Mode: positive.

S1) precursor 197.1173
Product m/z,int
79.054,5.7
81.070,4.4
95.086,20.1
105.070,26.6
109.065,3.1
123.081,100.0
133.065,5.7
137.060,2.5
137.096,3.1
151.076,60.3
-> The ion is C11H17O3+. Eluted at 2.9 min.
Fragment ions: 79.054 = C6H7+; 81.070 = C6H9+; 95.086 = C7H11+; 105.070 = C8H9+ (loss of C3H8O3); 123.081 = C8H11O+ (loss of C3H6O2); 133.065 = C9H9O+ (loss of C2H8O2); 151.076 = C9H11O2+ (loss of C2H6O)

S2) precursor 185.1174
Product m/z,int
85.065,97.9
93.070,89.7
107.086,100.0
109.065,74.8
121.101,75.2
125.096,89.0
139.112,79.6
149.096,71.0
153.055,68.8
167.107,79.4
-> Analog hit: 3-hydroxy-4-decenoic acid | CCCCCC=CC(O)CC(=O)O | [M+H-H2O]+ | delta +15.9949 | +O. That gives C10H17O3+. The formula is firmer than the structure. Eluted at 2.8 min.
Fragment ions: 85.065 = C5H9O+; 93.070 = C7H9+ (loss of C3H8O3); 107.086 = C8H11+ (loss of C2H6O3); 109.065 = C7H9O+ (loss of C3H8O2); 125.096 = C8H13O+ (loss of C2H4O2); 139.112 = C9H15O+ (loss of CH2O2); 149.096 = C10H13O+ (loss of 2 H2O); 167.107 = C10H15O2+ (loss of H2O)

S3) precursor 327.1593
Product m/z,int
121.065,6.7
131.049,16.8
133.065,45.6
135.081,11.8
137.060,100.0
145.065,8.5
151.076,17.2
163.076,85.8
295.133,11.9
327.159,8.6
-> The ion is C20H23O4+. Eluted at 2.9 min.
Candidates, with the chance of each: Secoisolariciresinol, COc1cc(CC(CO)C(CO)Cc2ccc(O)c(OC)c2)ccc1O as [M+H-2H2O]+: 0.30; COc1ccc2c(c1)CC(C1COc3ccc(OC)cc3C1)CO2 as [M+H]+: 0.03; none of these: 0.67
Fragment ions: 121.065 = C8H9O+; 131.049 = C9H7O+; 133.065 = C9H9O+; 135.081 = C9H11O+; 137.060 = C8H9O2+; 145.065 = C10H9O+; 151.076 = C9H11O2+; 163.076 = C10H11O2+; 295.133 = C19H19O3+ (loss of CH4O); 327.159 = C20H23O4+ (precursor)

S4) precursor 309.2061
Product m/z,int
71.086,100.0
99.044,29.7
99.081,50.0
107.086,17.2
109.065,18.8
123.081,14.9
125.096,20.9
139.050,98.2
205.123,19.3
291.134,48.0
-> The ion is C18H29O4+. Eluted at 2.8 min.
Fragment ions: 71.086 = C5H11+; 99.044 = C5H7O2+; 99.081 = C6H11O+; 107.086 = C8H11+; 109.065 = C7H9O+; 123.081 = C8H11O+; 125.096 = C8H13O+; 205.123 = C13H17O2+

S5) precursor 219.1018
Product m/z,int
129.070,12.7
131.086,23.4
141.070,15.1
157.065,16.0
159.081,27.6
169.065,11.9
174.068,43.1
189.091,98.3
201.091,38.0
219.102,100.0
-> The ion is C13H15O3+. Eluted at 2.9 min.
Fragment ions: 129.070 = C10H9+ (loss of C3H6O3); 131.086 = C10H11+ (loss of C3H4O3); 141.070 = C11H9+ (loss of C2H6O3); 157.065 = C11H9O+ (loss of C2H6O2); 159.081 = C11H11O+ (loss of C2H4O2); 169.065 = C12H9O+ (loss of CH6O2); 174.068 = C11H10O2+•; 189.091 = C12H13O2+ (loss of CH2O); 201.091 = C13H13O2+ (loss of H2O); 219.102 = C13H15O3+ (precursor)

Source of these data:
Source: Homo sapiens
Mass spectrometer: Q Exactive
Material: skin swab
Dataset: Pharm vs Control Skin study
Keywords: Skin, Metabolomics, Drugs
Accession: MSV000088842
